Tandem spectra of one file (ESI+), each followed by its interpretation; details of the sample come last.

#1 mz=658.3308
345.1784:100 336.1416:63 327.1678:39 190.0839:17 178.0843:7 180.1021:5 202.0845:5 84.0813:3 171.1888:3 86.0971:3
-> Unassigned. Observed at 183 s.

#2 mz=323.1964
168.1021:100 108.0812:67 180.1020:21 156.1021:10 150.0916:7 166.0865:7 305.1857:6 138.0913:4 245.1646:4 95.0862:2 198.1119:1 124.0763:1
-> Tentative composition C17H27N2O4+. Observed at 184 s.
Peaks:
m/z 108.0812 C7H10N+
m/z 150.0916 C9H12NO+ loss of C8H15NO3
m/z 156.1021 C8H14NO2+ loss of C9H13NO2
m/z 166.0865 C9H12NO2+ loss of C8H15NO2
m/z 168.1021 C9H14NO2+ loss of C8H13NO2
m/z 180.1020 C10H14NO2+ loss of C7H13NO2
m/z 305.1857 C17H25N2O3+ loss of H2O

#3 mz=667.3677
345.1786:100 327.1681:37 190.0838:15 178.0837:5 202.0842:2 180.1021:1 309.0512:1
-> Unassigned. Observed at 185 s.

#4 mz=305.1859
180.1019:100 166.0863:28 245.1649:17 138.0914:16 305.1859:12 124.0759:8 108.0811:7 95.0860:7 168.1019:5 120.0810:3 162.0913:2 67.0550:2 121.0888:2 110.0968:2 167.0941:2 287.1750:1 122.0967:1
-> The ion is C17H25N2O3+. Observed at 189 s.
Peaks:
m/z 95.0860 C7H11+
m/z 108.0811 C7H10N+ loss of C10H15NO3
m/z 124.0759 C7H10NO+ loss of C10H15NO2
m/z 138.0914 C8H12NO+ loss of C9H13NO2
m/z 166.0863 C9H12NO2+ loss of C8H13NO
m/z 168.1019 C9H14NO2+ loss of C8H11NO
m/z 180.1019 C10H14NO2+ loss of C7H11NO
m/z 245.1649 C15H21N2O+ loss of C2H4O2
m/z 305.1859 C17H25N2O3+ (precursor)

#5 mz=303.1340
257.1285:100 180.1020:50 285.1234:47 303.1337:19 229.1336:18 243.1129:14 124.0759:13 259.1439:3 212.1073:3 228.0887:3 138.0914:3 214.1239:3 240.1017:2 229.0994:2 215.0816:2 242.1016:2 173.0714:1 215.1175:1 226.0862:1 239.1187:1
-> C16H19N2O4+; most likely C16H18N2O4 as [M+H]+. No structure assigned. Observed at 192 s.
Candidates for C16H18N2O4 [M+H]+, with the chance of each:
C=CC1=C(C)C(=CC2=C(C)C(CCC(=O)O)C(=O)N2)NC1=O: 0.17
something else: 0.83
Peaks:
m/z 124.0759 C7H10NO+ loss of C9H9NO3
m/z 180.1020 C10H14NO2+ loss of C6H5NO2
m/z 229.1336 C14H17N2O+ loss of C2H2O3
m/z 243.1129 C14H15N2O2+ loss of C2H4O2
m/z 257.1285 C15H17N2O2+ loss of CH2O2
m/z 285.1234 C16H17N2O3+ loss of H2O
m/z 303.1337 C16H19N2O4+ (precursor)

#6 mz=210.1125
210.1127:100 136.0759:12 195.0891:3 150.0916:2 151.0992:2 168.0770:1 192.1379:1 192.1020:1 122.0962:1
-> C11H16NO3+; most likely C11H15NO3 as [M+H]+. No structure assigned. Observed at 200 s.
Peaks:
m/z 122.0962 C8H12N+ loss of C3H4O3
m/z 136.0759 C8H10NO+ loss of C3H6O2
m/z 150.0916 C9H12NO+ loss of C2H4O2
m/z 151.0992 C9H13NO+•
m/z 192.1020 C11H14NO2+ loss of H2O
m/z 195.0891 C10H13NO3+•
m/z 210.1127 C11H16NO3+ (precursor)

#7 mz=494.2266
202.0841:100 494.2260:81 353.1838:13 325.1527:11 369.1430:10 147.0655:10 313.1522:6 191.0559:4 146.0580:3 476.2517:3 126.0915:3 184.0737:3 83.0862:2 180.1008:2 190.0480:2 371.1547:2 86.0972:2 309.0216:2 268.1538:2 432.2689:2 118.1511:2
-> Unknown. Observed at 201 s.

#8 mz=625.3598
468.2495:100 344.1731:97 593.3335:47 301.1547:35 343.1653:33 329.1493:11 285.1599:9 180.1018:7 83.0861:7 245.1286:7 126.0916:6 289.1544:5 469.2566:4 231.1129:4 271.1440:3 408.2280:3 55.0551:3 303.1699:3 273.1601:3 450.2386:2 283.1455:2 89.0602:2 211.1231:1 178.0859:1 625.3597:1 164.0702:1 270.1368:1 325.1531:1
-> C34H49N4O7+; most likely C34H48N4O7 as [M+H]+. No structure assigned. Likely class: Tetrapyrroles and derivatives. Observed at 201 s.
Peaks:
m/z 83.0861 C6H11+
m/z 126.0916 C7H12NO+
m/z 180.1018 C10H14NO2+
m/z 245.1286 C14H17N2O2+
m/z 285.1599 C17H21N2O2+
m/z 289.1544 C16H21N2O3+
m/z 301.1547 C17H21N2O3+
m/z 329.1493 C18H21N2O4+
m/z 343.1653 C19H23N2O4+
m/z 344.1731 C19H24N2O4+•
m/z 468.2495 C26H34N3O5+ loss of C8H15NO2
m/z 593.3335 C33H45N4O6+ loss of CH4O
m/z 625.3597 C34H49N4O7+ (precursor)

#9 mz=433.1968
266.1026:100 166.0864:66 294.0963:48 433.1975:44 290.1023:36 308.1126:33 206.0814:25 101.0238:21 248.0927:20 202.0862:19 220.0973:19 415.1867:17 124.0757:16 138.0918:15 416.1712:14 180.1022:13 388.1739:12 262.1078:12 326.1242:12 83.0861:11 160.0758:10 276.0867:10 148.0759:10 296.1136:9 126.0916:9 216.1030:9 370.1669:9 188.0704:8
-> The ion is C22H29N2O7+. Observed at 210 s.
Peaks:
m/z 83.0861 C6H11+
m/z 101.0238 C4H5O3+
m/z 124.0757 C7H10NO+
m/z 126.0916 C7H12NO+
m/z 138.0918 C8H12NO+
m/z 148.0759 C9H10NO+
m/z 160.0758 C10H10NO+
m/z 166.0864 C9H12NO2+
m/z 180.1022 C10H14NO2+
m/z 188.0704 C11H10NO2+
m/z 202.0862 C12H12NO2+
m/z 206.0814 C11H12NO3+
m/z 216.1030 C13H14NO2+
m/z 220.0973 C12H14NO3+
m/z 248.0927 C13H14NO4+ loss of C9H15NO3
m/z 262.1078 C14H16NO4+ loss of C8H13NO3
m/z 266.1026 C13H16NO5+ loss of C9H13NO2
m/z 276.0867 C14H14NO5+ loss of C8H15NO2
m/z 290.1023 C15H16NO5+ loss of C7H13NO2
m/z 296.1136 C14H18NO6+ loss of C8H11NO
m/z 308.1126 C15H18NO6+ loss of C7H11NO
m/z 326.1242 C15H20NO7+ loss of C7H9N
m/z 370.1669 C21H24NO5+ loss of CH5NO2
m/z 415.1867 C22H27N2O6+ loss of H2O
m/z 416.1712 C22H26NO7+ loss of NH3
m/z 433.1975 C22H29N2O7+ (precursor)

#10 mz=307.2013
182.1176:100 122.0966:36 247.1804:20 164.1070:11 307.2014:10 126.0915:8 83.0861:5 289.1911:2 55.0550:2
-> Tentative composition C17H27N2O3+. Observed at 217 s.
Peaks:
m/z 83.0861 C6H11+
m/z 122.0966 C8H12N+ loss of C9H15NO3
m/z 126.0915 C7H12NO+ loss of C10H15NO2
m/z 164.1070 C10H14NO+ loss of C7H13NO2
m/z 182.1176 C10H16NO2+ loss of C7H11NO
m/z 247.1804 C15H23N2O+ loss of C2H4O2
m/z 307.2014 C17H27N2O3+ (precursor)

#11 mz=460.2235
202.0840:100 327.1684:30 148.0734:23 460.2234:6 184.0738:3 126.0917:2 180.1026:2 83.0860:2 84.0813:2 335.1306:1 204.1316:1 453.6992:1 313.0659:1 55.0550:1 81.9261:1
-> No confident match or formula. Observed at 218 s.

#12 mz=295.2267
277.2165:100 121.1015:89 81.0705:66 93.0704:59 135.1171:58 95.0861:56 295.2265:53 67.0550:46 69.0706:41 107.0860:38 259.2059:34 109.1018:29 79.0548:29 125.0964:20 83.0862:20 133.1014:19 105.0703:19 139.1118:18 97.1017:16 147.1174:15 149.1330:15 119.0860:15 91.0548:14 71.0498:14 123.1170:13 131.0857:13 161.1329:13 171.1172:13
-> The ion is C18H31O3+. Observed at 220 s.
Peaks:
m/z 67.0550 C5H7+
m/z 69.0706 C5H9+
m/z 71.0498 C4H7O+
m/z 79.0548 C6H7+
m/z 81.0705 C6H9+
m/z 83.0862 C6H11+
m/z 91.0548 C7H7+
m/z 93.0704 C7H9+
m/z 95.0861 C7H11+
m/z 97.1017 C7H13+ loss of C11H18O3
m/z 105.0703 C8H9+ loss of C10H22O3
m/z 107.0860 C8H11+ loss of C10H20O3
m/z 109.1018 C8H13+ loss of C10H18O3
m/z 119.0860 C9H11+ loss of C9H20O3
m/z 121.1015 C9H13+ loss of C9H18O3
m/z 123.1170 C9H15+ loss of C9H16O3
m/z 125.0964 C8H13O+ loss of C10H18O2
m/z 131.0857 C10H11+ loss of C8H20O3
m/z 133.1014 C10H13+ loss of C8H18O3
m/z 135.1171 C10H15+ loss of C8H16O3
m/z 139.1118 C9H15O+ loss of C9H16O2
m/z 147.1174 C11H15+ loss of C7H16O3
m/z 149.1330 C11H17+ loss of C7H14O3
m/z 161.1329 C12H17+ loss of C6H14O3
m/z 259.2059 C18H27O+ loss of 2 H2O
m/z 277.2165 C18H29O2+ loss of H2O
m/z 295.2265 C18H31O3+ (precursor)

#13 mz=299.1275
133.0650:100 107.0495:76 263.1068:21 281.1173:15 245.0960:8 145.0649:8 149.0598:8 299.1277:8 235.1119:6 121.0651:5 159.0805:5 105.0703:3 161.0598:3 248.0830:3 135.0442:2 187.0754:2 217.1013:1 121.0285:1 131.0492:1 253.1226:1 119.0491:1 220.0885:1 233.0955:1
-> C18H18O4, seen as [M+H]+. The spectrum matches Enterolactone, O=C1OCC(Cc2cccc(O)c2)C1Cc1cccc(O)c1 (MSI level 2). Isomers are not excluded. Class: Lignans, neolignans and related compounds / Furanoid lignans. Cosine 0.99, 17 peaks. Observed at 224 s.
Peaks:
m/z 105.0703 C8H9+ loss of C10H10O4
m/z 107.0495 C7H7O+ (piece *Cc1cccc(O)c1)
m/z 119.0491 C8H7O+ loss of C10H12O3
m/z 121.0285 C7H5O2+ loss of C11H14O2
m/z 121.0651 C8H9O+ loss of C10H10O3
m/z 131.0492 C9H7O+ loss of C9H12O3
m/z 133.0650 C9H9O+ loss of C9H10O3
m/z 135.0442 C8H7O2+ loss of C10H12O2
m/z 145.0649 C10H9O+ loss of C8H10O3
m/z 149.0598 C9H9O2+ loss of C9H10O2
m/z 159.0805 C11H11O+ loss of C7H8O3
m/z 161.0598 C10H9O2+ loss of C8H10O2
m/z 187.0754 C12H11O2+ loss of C6H8O2
m/z 217.1013 C17H13+ loss of CH6O4
m/z 235.1119 C17H15O+ loss of CH2O2 + H2O
m/z 245.0960 C18H13O+ loss of 3 H2O
m/z 253.1226 C17H17O2+ loss of CH2O2
m/z 263.1068 C18H15O2+ loss of 2 H2O
m/z 281.1173 C18H17O3+ loss of H2O
m/z 299.1277 C18H19O4+ (precursor)

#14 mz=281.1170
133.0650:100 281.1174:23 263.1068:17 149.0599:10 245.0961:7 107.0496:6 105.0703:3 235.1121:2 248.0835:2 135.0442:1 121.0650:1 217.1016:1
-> The ion is C18H17O3+. Observed at 224 s.
Peaks:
m/z 107.0496 C7H7O+ loss of C11H10O2
m/z 133.0650 C9H9O+ loss of C9H8O2
m/z 149.0599 C9H9O2+ loss of C9H8O
m/z 245.0961 C18H13O+ loss of 2 H2O
m/z 263.1068 C18H15O2+ loss of H2O
m/z 281.1174 C18H17O3+ (precursor)

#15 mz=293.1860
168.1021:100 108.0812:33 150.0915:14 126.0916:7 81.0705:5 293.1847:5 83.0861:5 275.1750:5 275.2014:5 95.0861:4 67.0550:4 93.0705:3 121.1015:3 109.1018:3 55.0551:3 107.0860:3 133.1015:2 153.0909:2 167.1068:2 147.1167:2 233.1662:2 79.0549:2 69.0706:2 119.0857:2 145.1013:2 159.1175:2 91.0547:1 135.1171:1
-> The ion is C16H25N2O3+. Observed at 225 s.
Peaks:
m/z 81.0705 C6H9+
m/z 83.0861 C6H11+
m/z 95.0861 C7H11+ loss of C9H14N2O3
m/z 108.0812 C7H10N+ loss of C9H15NO3
m/z 126.0916 C7H12NO+ loss of C9H13NO2
m/z 150.0915 C9H12NO+ loss of C7H13NO2
m/z 168.1021 C9H14NO2+ loss of C7H11NO
m/z 293.1847 C16H25N2O3+ (precursor)

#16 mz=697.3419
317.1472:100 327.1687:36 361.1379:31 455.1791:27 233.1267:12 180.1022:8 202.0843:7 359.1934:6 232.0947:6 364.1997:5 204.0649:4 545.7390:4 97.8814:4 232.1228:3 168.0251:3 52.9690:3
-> Not annotated. Observed at 226 s.

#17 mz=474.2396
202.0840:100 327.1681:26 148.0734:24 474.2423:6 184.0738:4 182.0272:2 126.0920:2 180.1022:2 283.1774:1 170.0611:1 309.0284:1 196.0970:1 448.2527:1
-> Unassigned. Observed at 228 s.

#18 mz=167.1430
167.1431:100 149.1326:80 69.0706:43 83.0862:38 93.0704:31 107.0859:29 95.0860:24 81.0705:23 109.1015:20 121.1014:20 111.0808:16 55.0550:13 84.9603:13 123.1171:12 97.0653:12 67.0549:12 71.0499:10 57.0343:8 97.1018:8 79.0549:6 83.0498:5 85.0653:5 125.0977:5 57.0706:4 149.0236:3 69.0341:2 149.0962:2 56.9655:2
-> The ion is C11H19O+. Observed at 231 s.
Peaks:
m/z 55.0550 C4H7+ loss of C7H12O
m/z 57.0343 C3H5O+ loss of C8H14
m/z 57.0706 C4H9+ loss of C7H10O
m/z 67.0549 C5H7+ loss of C6H12O
m/z 69.0706 C5H9+ loss of C6H10O
m/z 71.0499 C4H7O+ loss of C7H12
m/z 79.0549 C6H7+ loss of C5H12O
m/z 81.0705 C6H9+ loss of C5H10O
m/z 83.0498 C5H7O+ loss of C6H12
m/z 83.0862 C6H11+ loss of C5H8O
m/z 85.0653 C5H9O+ loss of C6H10
m/z 93.0704 C7H9+ loss of C4H10O
m/z 95.0860 C7H11+ loss of C4H8O
m/z 97.0653 C6H9O+ loss of C5H10
m/z 97.1018 C7H13+ loss of C4H6O
m/z 107.0859 C8H11+ loss of C3H8O
m/z 109.1015 C8H13+ loss of C3H6O
m/z 111.0808 C7H11O+ loss of C4H8
m/z 121.1014 C9H13+ loss of C2H6O
m/z 123.1171 C9H15+ loss of C2H4O
m/z 149.1326 C11H17+ loss of H2O
m/z 167.1431 C11H19O+ (precursor)

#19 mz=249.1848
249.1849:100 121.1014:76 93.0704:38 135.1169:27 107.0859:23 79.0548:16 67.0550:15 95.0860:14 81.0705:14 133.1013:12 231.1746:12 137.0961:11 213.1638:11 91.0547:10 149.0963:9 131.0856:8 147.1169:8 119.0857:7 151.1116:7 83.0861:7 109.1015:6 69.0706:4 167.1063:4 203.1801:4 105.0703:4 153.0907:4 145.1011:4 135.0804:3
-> The ion is C16H25O2+. Observed at 232 s.
Peaks:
m/z 67.0550 C5H7+ loss of C11H18O2
m/z 69.0706 C5H9+ loss of C11H16O2
m/z 79.0548 C6H7+ loss of C10H18O2
m/z 81.0705 C6H9+ loss of C10H16O2
m/z 83.0861 C6H11+ loss of C10H14O2
m/z 91.0547 C7H7+ loss of C9H18O2
m/z 93.0704 C7H9+ loss of C9H16O2
m/z 95.0860 C7H11+ loss of C9H14O2
m/z 105.0703 C8H9+ loss of C8H16O2
m/z 107.0859 C8H11+ loss of C8H14O2
m/z 109.1015 C8H13+ loss of C8H12O2
m/z 119.0857 C9H11+ loss of C7H14O2
m/z 121.1014 C9H13+ loss of C7H12O2
m/z 131.0856 C10H11+ loss of C6H14O2
m/z 133.1013 C10H13+ loss of C6H12O2
m/z 135.0804 C9H11O+ loss of C7H14O
m/z 135.1169 C10H15+ loss of C6H10O2
m/z 137.0961 C9H13O+ loss of C7H12O
m/z 145.1011 C11H13+ loss of C5H12O2
m/z 147.1169 C11H15+ loss of C5H10O2
m/z 149.0963 C10H13O+ loss of C6H12O
m/z 151.1116 C10H15O+ loss of C6H10O
m/z 153.0907 C9H13O2+ loss of C7H12
m/z 167.1063 C10H15O2+ loss of C6H10
m/z 203.1801 C15H23+ loss of CH2O2
m/z 213.1638 C16H21+ loss of 2 H2O
m/z 231.1746 C16H23O+ loss of H2O
m/z 249.1849 C16H25O2+ (precursor)

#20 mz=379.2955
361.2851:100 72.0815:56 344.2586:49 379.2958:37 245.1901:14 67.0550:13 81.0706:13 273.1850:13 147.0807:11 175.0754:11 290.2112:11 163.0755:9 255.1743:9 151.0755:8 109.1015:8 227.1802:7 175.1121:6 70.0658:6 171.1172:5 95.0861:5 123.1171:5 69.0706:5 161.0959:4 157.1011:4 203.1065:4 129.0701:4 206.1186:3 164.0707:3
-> C22H39N2O3+; most likely C22H38N2O3 as [M+H]+. No structure assigned. Observed at 234 s.
Peaks:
m/z 67.0550 C5H7+
m/z 69.0706 C5H9+
m/z 70.0658 C4H8N+
m/z 72.0815 C4H10N+
m/z 81.0706 C6H9+
m/z 95.0861 C7H11+
m/z 109.1015 C8H13+
m/z 123.1171 C9H15+
m/z 147.0807 C10H11O+
m/z 151.0755 C9H11O2+
m/z 157.1011 C12H13+
m/z 161.0959 C11H13O+
m/z 163.0755 C10H11O2+
m/z 171.1172 C13H15+
m/z 175.0754 C11H11O2+
m/z 175.1121 C12H15O+
m/z 245.1901 C17H25O+ loss of C5H14N2O2
m/z 290.2112 C18H28NO2+ loss of C4H11NO
m/z 344.2586 C22H34NO2+ loss of H2O + NH3
m/z 361.2851 C22H37N2O2+ loss of H2O
m/z 379.2958 C22H39N2O3+ (precursor)

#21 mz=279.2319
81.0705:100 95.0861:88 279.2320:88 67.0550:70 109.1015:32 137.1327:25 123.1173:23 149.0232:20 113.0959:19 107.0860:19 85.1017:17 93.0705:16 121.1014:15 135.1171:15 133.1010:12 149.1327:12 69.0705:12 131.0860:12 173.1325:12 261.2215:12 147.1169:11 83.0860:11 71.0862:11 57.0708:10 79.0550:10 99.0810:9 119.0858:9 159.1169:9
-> The ion is C18H31O2+. Likely class: Fatty Acyls. Observed at 239 s.
Peaks:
m/z 57.0708 C4H9+
m/z 67.0550 C5H7+
m/z 69.0705 C5H9+
m/z 71.0862 C5H11+
m/z 79.0550 C6H7+
m/z 81.0705 C6H9+ loss of C12H22O2
m/z 83.0860 C6H11+ loss of C12H20O2
m/z 85.1017 C6H13+ loss of C12H18O2
m/z 93.0705 C7H9+ loss of C11H22O2
m/z 95.0861 C7H11+ loss of C11H20O2
m/z 99.0810 C6H11O+ loss of C12H20O
m/z 107.0860 C8H11+ loss of C10H20O2
m/z 109.1015 C8H13+ loss of C10H18O2
m/z 113.0959 C7H13O+ loss of C11H18O
m/z 119.0858 C9H11+ loss of C9H20O2
m/z 121.1014 C9H13+ loss of C9H18O2
m/z 123.1173 C9H15+ loss of C9H16O2
m/z 131.0860 C10H11+ loss of C8H20O2
m/z 133.1010 C10H13+ loss of C8H18O2
m/z 135.1171 C10H15+ loss of C8H16O2
m/z 137.1327 C10H17+ loss of C8H14O2
m/z 147.1169 C11H15+ loss of C7H16O2
m/z 149.1327 C11H17+ loss of C7H14O2
m/z 261.2215 C18H29O+ loss of H2O
m/z 279.2320 C18H31O2+ (precursor)

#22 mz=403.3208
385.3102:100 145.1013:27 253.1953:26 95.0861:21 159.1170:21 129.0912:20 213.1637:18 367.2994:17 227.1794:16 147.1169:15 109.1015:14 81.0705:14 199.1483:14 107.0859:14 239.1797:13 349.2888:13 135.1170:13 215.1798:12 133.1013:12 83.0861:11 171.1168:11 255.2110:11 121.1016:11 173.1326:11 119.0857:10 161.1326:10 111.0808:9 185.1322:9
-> The ion is C26H43O3+. Likely class: Steroids and steroid derivatives. Observed at 248 s.
Peaks:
m/z 81.0705 C6H9+
m/z 83.0861 C6H11+
m/z 95.0861 C7H11+
m/z 107.0859 C8H11+
m/z 109.1015 C8H13+
m/z 111.0808 C7H11O+
m/z 119.0857 C9H11+
m/z 121.1016 C9H13+
m/z 129.0912 C7H13O2+
m/z 133.1013 C10H13+
m/z 135.1170 C10H15+
m/z 145.1013 C11H13+
m/z 147.1169 C11H15+
m/z 159.1170 C12H15+
m/z 161.1326 C12H17+
m/z 171.1168 C13H15+
m/z 173.1326 C13H17+
m/z 185.1322 C14H17+
m/z 199.1483 C15H19+
m/z 213.1637 C16H21+ loss of C10H22O3
m/z 215.1798 C16H23+ loss of C10H20O3
m/z 227.1794 C17H23+ loss of C9H20O3
m/z 255.2110 C19H27+ loss of C7H16O3
m/z 349.2888 C26H37+ loss of 3 H2O
m/z 367.2994 C26H39O+ loss of 2 H2O
m/z 385.3102 C26H41O2+ loss of H2O

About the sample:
Species: Homo sapiens
Mass spectrometer: Q Exactive
Run details: material: feces; clinical group: rheumatoid arthritis; method: C18 reverse phase, ESI positive, Q Exactive; time: visit T2; treatment: anti-inflammatory diet; extract: methanol-water (1:1)
Project: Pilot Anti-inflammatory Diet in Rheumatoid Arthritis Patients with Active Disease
Tags: rheumatoid arthritis, diet
Accession: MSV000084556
